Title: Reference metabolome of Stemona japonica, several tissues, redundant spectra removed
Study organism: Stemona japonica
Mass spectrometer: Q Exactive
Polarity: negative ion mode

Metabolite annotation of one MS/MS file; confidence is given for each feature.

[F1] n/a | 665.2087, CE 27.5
59.014 ... 12% "C2H3O2-"
71.014 ... 7% "C3H3O2-"
89.024 ... 5% "C3H5O3-"
101.024 ... 5% "C4H5O3-"
113.024 ... 14% "C5H5O3-"
121.029 ... 4% "C7H5O2-"
123.046 ... 7% "C7H7O2-"
134.037 ... 73% "C8H6O2-•"
135.046 ... 7% "C8H7O2-"
137.025 ... 4% "C7H5O3-"
149.025 ... 10% "C8H5O3-"
149.061 ... 20% "C9H9O2-"
150.032 ... 32% "C8H6O3-•"
151.040 ... 26% "C8H7O3-"
165.056 ... 38% "C9H9O3-"
178.027 ... 33% "C9H6O4-•"
181.051 ... 11% "C9H9O4-"
191.072 ... 6% "C11H11O3-"
193.051 ... 82% "C10H9O4-"
195.066 ... 12% "C10H11O4-"
235.061 ... 12% "C12H11O5-"
282.090 ... 5%
341.103 ... 18% "C19H17O6-"
389.124 ... 100% "C20H21O8-"
431.134 ... 5% "C22H23O9-"
551.178 ... 86% "C26H31O13-"
551.267 ... 9%
552.182 ... 6%
-> Likely formula C31H38O16 ([M-H]-, ion C31H37O16-).

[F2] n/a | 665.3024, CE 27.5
59.014 ... 57% "C2H3O2-"
69.034 ... 7% "C4H5O-"
71.014 ... 32% "C3H3O2-"
73.029 ... 3%
85.029 ... 6% "C4H5O2-"
89.024 ... 30% "C3H5O3-"
101.024 ... 18% "C4H5O3-"
113.024 ... 32% "C5H5O3-"
119.035 ... 11% "C4H7O4-"
134.037 ... 12% "C8H6O2-•"
150.032 ... 7%
161.045 ... 4%
165.056 ... 9% "C9H9O3-"
178.027 ... 7%
179.056 ... 6% "C6H11O6-"
193.051 ... 28% "C10H9O4-"
195.066 ... 5% "C10H11O4-"
389.125 ... 9%
551.182 ... 7%
551.270 ... 100% "C25H43O13-"
552.273 ... 6%
665.303 ... 12% "C30H49O16- (precursor)"
-> Tentative composition C30H49O16-.

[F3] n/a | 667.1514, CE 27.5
71.014 ... 11% "C3H3O2-"
115.004 ... 7% "C4H3O4-"
121.030 ... 28% "C7H5O2-"
138.032 ... 3%
153.056 ... 22% "C8H9O3-"
182.022 ... 4%
191.056 ... 15% "C7H11O6-"
197.045 ... 100% "C9H9O5-"
313.056 ... 8% "C13H13O9-"
-> Likely formula C29H32O18 ([M-H]-, ion C29H31O18-). Likely class: Tannins.

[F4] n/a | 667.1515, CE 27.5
71.014 ... 13% "C3H3O2-"
115.004 ... 8% "C4H3O4-"
121.030 ... 32% "C7H5O2-"
153.056 ... 25% "C8H9O3-"
182.022 ... 5%
191.056 ... 15% "C7H11O6-"
197.045 ... 100% "C9H9O5-"
313.057 ... 8% "C13H13O9-"
-> Likely formula C29H32O18 ([M-H]-, ion C29H31O18-).

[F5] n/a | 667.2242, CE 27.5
136.053 ... 10%
181.102 ... 5% "C14H13-"
257.118 ... 100% "C16H17O3-"
258.121 ... 5%
401.160 ... 5% "C22H25O7-"
461.182 ... 4% "C24H29O9-"
-> Likely formula C31H40O16 ([M-H]-, ion C31H39O16-). Likely class: Stilbenes.

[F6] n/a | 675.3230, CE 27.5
59.014 ... 100% "C2H3O2-"
69.035 ... 7% "C4H5O-"
69.097 ... 3%
71.014 ... 57% "C3H3O2-"
73.029 ... 6% "C3H5O2-"
83.014 ... 3%
85.029 ... 15% "C4H5O2-"
87.009 ... 4%
89.024 ... 66% "C3H5O3-"
95.014 ... 3%
101.024 ... 40% "C4H5O3-"
113.024 ... 46% "C5H5O3-"
119.035 ... 32% "C4H7O4-"
131.035 ... 4% "C5H7O4-"
143.035 ... 8% "C6H7O4-"
149.045 ... 3%
161.046 ... 12% "C6H9O5-"
179.056 ... 32% "C6H11O6-"
209.118 ... 6% "C12H17O3-"
210.121 ... 4%
399.239 ... 4%
561.291 ... 85% "C27H45O12-"
562.295 ... 7%
675.322 ... 8% "C32H51O15- (precursor)"
-> Ion formula C32H51O15-; adduct and structure open.

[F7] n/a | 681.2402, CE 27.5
150.069 ... 11% "C9H10O2-•"
161.045 ... 3%
239.107 ... 3%
271.134 ... 100% "C17H19O3-"
272.137 ... 4%
415.175 ... 4% "C23H27O7-"
433.186 ... 7% "C23H29O8-"
-> Likely formula C32H42O16 ([M-H]-, ion C32H41O16-).

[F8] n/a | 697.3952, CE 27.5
106.043 ... 3% "C7H6O-•"
107.050 ... 8% "C7H7O-"
108.022 ... 3% "C6H4O2-•"
109.029 ... 6% "C6H5O2-"
121.030 ... 3% "C7H5O2-"
122.038 ... 3% "C7H6O2-•"
123.046 ... 4% "C7H7O2-"
133.029 ... 3% "C8H5O2-"
136.016 ... 3% "C7H4O3-•"
137.024 ... 8% "C7H5O3-"
150.032 ... 3%
151.040 ... 10% "C8H7O3-"
181.014 ... 9% "C8H5O5-"
191.072 ... 2% "C11H11O3-"
195.030 ... 3% "C9H7O5-"
209.082 ... 2% "C11H13O4-"
253.071 ... 2% "C12H13O6-"
391.285 ... 14% "C24H39O4-"
393.265 ... 3% "C23H37O5-"
403.247 ... 2%
417.264 ... 4% "C25H37O5-"
421.259 ... 30% "C24H37O6-"
435.275 ... 13% "C25H39O6-"
475.306 ... 9% "C28H43O6-"
555.296 ... 3% "C32H43O8-"
625.335 ... 4%
679.383 ... 3% "C40H55O9- loss of H2O"
697.395 ... 100% "C40H57O10- (precursor)"
-> Ion C40H57O10-; neutral C40H58O10, RDBE 12; structure open.

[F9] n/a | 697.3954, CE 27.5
106.043 ... 2%
107.050 ... 8% "C7H7O-"
109.030 ... 4% "C6H5O2-"
121.029 ... 3% "C7H5O2-"
122.038 ... 5% "C7H6O2-•"
123.045 ... 4% "C7H7O2-"
133.029 ... 3% "C8H5O2-"
137.025 ... 4% "C7H5O3-"
150.032 ... 2%
151.040 ... 11% "C8H7O3-"
177.019 ... 2% "C9H5O4-"
181.014 ... 5% "C8H5O5-"
191.071 ... 3% "C11H11O3-"
195.030 ... 4% "C9H7O5-"
209.083 ... 4% "C11H13O4-"
253.072 ... 5% "C12H13O6-"
253.218 ... 2% "C16H29O2-"
391.285 ... 14% "C24H39O4-"
407.280 ... 3% "C24H39O5-"
417.264 ... 5% "C25H37O5-"
421.259 ... 24% "C24H37O6-"
435.275 ... 26% "C25H39O6-"
443.317 ... 3% "C28H43O4-"
461.328 ... 2% "C28H45O5-"
475.306 ... 9% "C28H43O6-"
493.314 ... 2%
555.296 ... 3% "C32H43O8-"
697.396 ... 100% "C40H57O10- (precursor)"
-> C40H57O10- fits the precursor and fragments; [M-H]- of C40H58O10. Structure not assigned.

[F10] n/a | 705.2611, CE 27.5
59.014 ... 100% "C2H3O2-"
71.014 ... 19% "C3H3O2-"
73.029 ... 10% "C3H5O2-"
85.029 ... 7% "C4H5O2-"
89.024 ... 12% "C3H5O3-"
101.024 ... 13% "C4H5O3-"
113.024 ... 18% "C5H5O3-"
119.035 ... 4% "C4H7O4-"
143.035 ... 4%
161.045 ... 10% "C6H9O5-"
179.056 ... 4%
497.238 ... 6% "C25H37O10-"
515.250 ... 11% "C25H39O11-"
557.260 ... 8% "C27H41O12-"
575.271 ... 6% "C27H43O13-"
-> Ion formula C31H45O18-; adduct and structure open.

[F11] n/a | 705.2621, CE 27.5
59.014 ... 100% "C2H3O2-"
71.014 ... 36% "C3H3O2-"
73.029 ... 12% "C3H5O2-"
83.014 ... 4%
85.029 ... 15% "C4H5O2-"
87.009 ... 4%
89.024 ... 16% "C3H5O3-"
95.014 ... 5% "C5H3O2-"
101.024 ... 17% "C4H5O3-"
113.025 ... 31% "C5H5O3-"
119.035 ... 5% "C4H7O4-"
124.017 ... 4%
125.025 ... 5% "C6H5O3-"
139.040 ... 3%
143.035 ... 5% "C6H7O4-"
161.046 ... 8% "C6H9O5-"
191.056 ... 8% "C7H11O6-"
497.239 ... 21% "C25H37O10-"
515.249 ... 50% "C25H39O11-"
516.252 ... 3%
533.260 ... 10% "C25H41O12-"
557.260 ... 16% "C27H41O12-"
575.270 ... 15% "C27H43O13-"
-> Ion formula C31H45O18-; adduct and structure open.

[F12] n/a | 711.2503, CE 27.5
59.014 ... 6% "C2H3O2-"
71.014 ... 4% "C3H3O2-"
89.024 ... 5% "C3H5O3-"
107.050 ... 100% "C7H7O-"
113.024 ... 3%
255.103 ... 6% "C16H15O3-"
273.113 ... 59% "C16H17O4-"
274.116 ... 3%
323.098 ... 8% "C12H19O10-"
-> Formula only (level 4): C33H44O17, [M-H]-.

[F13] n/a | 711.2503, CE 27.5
69.034 ... 3%
93.035 ... 5% "C6H5O-"
113.024 ... 12% "C5H5O3-"
121.030 ... 92% "C7H5O2-"
161.045 ... 3%
258.090 ... 4%
272.105 ... 70% "C16H16O4-•"
273.113 ... 58% "C16H17O4-"
315.123 ... 4% "C18H19O5-"
435.165 ... 100% "C22H27O9-"
436.169 ... 9%
-> Tentative composition C33H43O17-.

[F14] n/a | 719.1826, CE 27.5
93.035 ... 9% "C6H5O-"
95.050 ... 5% "C6H7O-"
105.035 ... 18% "C7H5O-"
133.030 ... 100% "C8H5O2-"
134.038 ... 16% "C8H6O2-•"
173.045 ... 24% "C7H9O5-"
177.019 ... 59% "C9H5O4-"
191.056 ... 9% "C7H11O6-"
193.051 ... 20% "C10H9O4-"
351.072 ... 34% "C16H15O9-"
353.066 ... 4% "C19H13O7-"
367.103 ... 10% "C17H19O9-"
527.118 ... 4%
-> Likely formula C33H36O18 ([M-H]-, ion C33H35O18-).

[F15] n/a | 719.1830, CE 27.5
59.014 ... 4%
67.019 ... 4% "C4H3O-"
71.014 ... 4%
85.030 ... 13% "C4H5O2-"
87.009 ... 8% "C3H3O3-"
93.035 ... 31% "C6H5O-"
111.045 ... 6% "C6H7O2-"
121.029 ... 4%
127.040 ... 4% "C6H7O3-"
133.030 ... 4%
155.035 ... 3%
173.045 ... 17% "C7H9O5-"
191.056 ... 100% "C7H11O6-"
250.065 ... 3%
265.050 ... 5% "C16H9O4-"
266.058 ... 14% "C16H10O4-•"
293.045 ... 8% "C17H9O5-"
294.053 ... 19% "C17H10O5-•"
309.077 ... 14% "C18H13O5-"
338.043 ... 10% "C18H10O7-•"
353.066 ... 85% "C19H13O7-"
354.069 ... 5%
501.141 ... 23% "C25H25O11-"
527.119 ... 95% "C26H23O12-"
528.122 ... 9%
545.131 ... 3%
719.184 ... 5% "C33H35O18- (precursor)"
-> Ion formula C33H35O18-; adduct and structure open.

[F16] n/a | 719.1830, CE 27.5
85.029 ... 6% "C4H5O2-"
93.035 ... 4% "C6H5O-"
191.056 ... 31% "C7H11O6-"
249.056 ... 3%
250.063 ... 4%
265.050 ... 6% "C16H9O4-"
266.058 ... 12% "C16H10O4-•"
293.045 ... 6% "C17H9O5-"
294.053 ... 21% "C17H10O5-•"
338.043 ... 15% "C18H10O7-•"
353.066 ... 100% "C19H13O7-"
354.070 ... 8%
527.119 ... 80% "C26H23O12-"
528.123 ... 10%
719.182 ... 3% "C33H35O18- (precursor)"
-> Ion formula C33H35O18-; adduct and structure open.

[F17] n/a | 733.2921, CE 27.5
59.014 ... 83% "C2H3O2-"
61.988 ... 5%
69.034 ... 9% "C4H5O-"
71.014 ... 49% "C3H3O2-"
73.029 ... 15% "C3H5O2-"
83.014 ... 6% "C4H3O2-"
85.030 ... 22% "C4H5O2-"
87.009 ... 3%
89.024 ... 31% "C3H5O3-"
95.014 ... 7% "C5H3O2-"
99.009 ... 4%
101.024 ... 27% "C4H5O3-"
113.024 ... 61% "C5H5O3-"
119.035 ... 11% "C4H7O4-"
143.035 ... 4% "C6H7O4-"
161.046 ... 8% "C6H9O5-"
179.056 ... 4% "C6H11O6-"
189.092 ... 4%
209.118 ... 4%
515.250 ... 100% "C25H39O11-"
516.252 ... 9%
533.260 ... 47% "C25H41O12-"
534.262 ... 4%
575.271 ... 34% "C27H43O13-"
576.274 ... 4%
-> Tentative composition C33H49O18-.

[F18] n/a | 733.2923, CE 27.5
59.014 ... 68% "C2H3O2-"
69.035 ... 7% "C4H5O-"
71.014 ... 37% "C3H3O2-"
73.029 ... 10% "C3H5O2-"
83.014 ... 5% "C4H3O2-"
85.029 ... 16% "C4H5O2-"
89.024 ... 21% "C3H5O3-"
95.014 ... 5% "C5H3O2-"
101.024 ... 23% "C4H5O3-"
113.024 ... 44% "C5H5O3-"
119.035 ... 11% "C4H7O4-"
143.035 ... 3%
161.046 ... 7% "C6H9O5-"
179.056 ... 4% "C6H11O6-"
189.092 ... 5% "C12H13O2-"
515.250 ... 100% "C25H39O11-"
516.253 ... 9%
533.260 ... 34% "C25H41O12-"
534.264 ... 4%
575.271 ... 24% "C27H43O13-"
-> Tentative composition C33H49O18-.

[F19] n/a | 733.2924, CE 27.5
59.014 ... 100% "C2H3O2-"
61.988 ... 4%
71.014 ... 32% "C3H3O2-"
73.029 ... 19% "C3H5O2-"
83.014 ... 6% "C4H3O2-"
85.029 ... 12% "C4H5O2-"
89.024 ... 17% "C3H5O3-"
95.014 ... 4%
101.024 ... 23% "C4H5O3-"
113.024 ... 28% "C5H5O3-"
119.035 ... 8% "C4H7O4-"
125.025 ... 4% "C6H5O3-"
139.040 ... 5% "C7H7O3-"
143.035 ... 4% "C6H7O4-"
161.046 ... 9% "C6H9O5-"
179.056 ... 6% "C6H11O6-"
209.118 ... 7% "C12H17O3-"
525.269 ... 8% "C27H41O10-"
543.281 ... 26% "C27H43O11-"
544.283 ... 3%
561.291 ... 6% "C27H45O12-"
585.290 ... 6% "C29H45O12-"
603.303 ... 6% "C29H47O13-"
-> Tentative composition C33H49O18-.

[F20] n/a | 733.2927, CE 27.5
59.014 ... 100% "C2H3O2-"
69.035 ... 12% "C4H5O-"
71.014 ... 50% "C3H3O2-"
73.029 ... 12% "C3H5O2-"
83.014 ... 6% "C4H3O2-"
85.029 ... 14% "C4H5O2-"
89.024 ... 40% "C3H5O3-"
95.014 ... 3%
101.024 ... 30% "C4H5O3-"
113.024 ... 81% "C5H5O3-"
119.035 ... 18% "C4H7O4-"
131.035 ... 4%
139.040 ... 9% "C7H7O3-"
143.035 ... 7% "C6H7O4-"
149.046 ... 4% "C5H9O5-"
161.045 ... 17% "C6H9O5-"
179.056 ... 21% "C6H11O6-"
191.056 ... 3%
205.051 ... 4% "C11H9O4-"
457.171 ... 8% "C21H29O11-"
515.249 ... 47% "C25H39O11-"
516.251 ... 4%
533.260 ... 27% "C25H41O12-"
575.271 ... 22% "C27H43O13-"
-> Tentative composition C33H49O18-.

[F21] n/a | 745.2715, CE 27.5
59.014 ... 56% "C2H3O2-"
61.988 ... 4%
71.014 ... 34% "C3H3O2-"
85.029 ... 9% "C4H5O2-"
89.024 ... 34% "C3H5O3-"
93.035 ... 5% "C6H5O-"
101.024 ... 16% "C4H5O3-"
113.025 ... 12% "C5H5O3-"
119.035 ... 16% "C4H7O4-"
121.030 ... 7% "C7H5O2-"
122.037 ... 17% "C7H6O2-•"
149.024 ... 21% "C8H5O3-"
150.032 ... 100% "C8H6O3-•"
161.046 ... 5% "C6H9O5-"
164.048 ... 5%
165.056 ... 83% "C9H9O3-"
179.056 ... 13% "C6H11O6-"
180.043 ... 6%
195.066 ... 40% "C10H11O4-"
324.099 ... 4%
339.123 ... 10% "C20H19O5-"
369.134 ... 10% "C21H21O6-"
505.187 ... 4%
517.187 ... 6% "C30H29O8-"
531.186 ... 5% "C27H31O11-"
535.197 ... 21% "C30H31O9-"
697.249 ... 24% "C36H41O14- loss of CH4O2"
745.272 ... 22% "C37H45O16- (precursor)"
-> Likely formula C37H46O16 ([M-H]-, ion C37H45O16-).

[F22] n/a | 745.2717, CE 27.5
59.014 ... 6% "C2H3O2-"
71.014 ... 5% "C3H3O2-"
89.024 ... 5% "C3H5O3-"
93.035 ... 3%
121.030 ... 5% "C7H5O2-"
122.037 ... 12% "C7H6O2-•"
136.017 ... 11% "C7H4O3-•"
149.024 ... 12% "C8H5O3-"
150.032 ... 89% "C8H6O3-•"
151.040 ... 12% "C8H7O3-"
164.048 ... 3%
165.056 ... 100% "C9H9O3-"
166.027 ... 8%
180.043 ... 7%
181.051 ... 10% "C9H9O4-"
195.066 ... 96% "C10H11O4-"
357.133 ... 7% "C20H21O6-"
387.145 ... 28% "C21H23O7-"
535.198 ... 4%
583.218 ... 25% "C31H35O11-"
-> Likely formula C37H46O16 ([M-H]-, ion C37H45O16-).
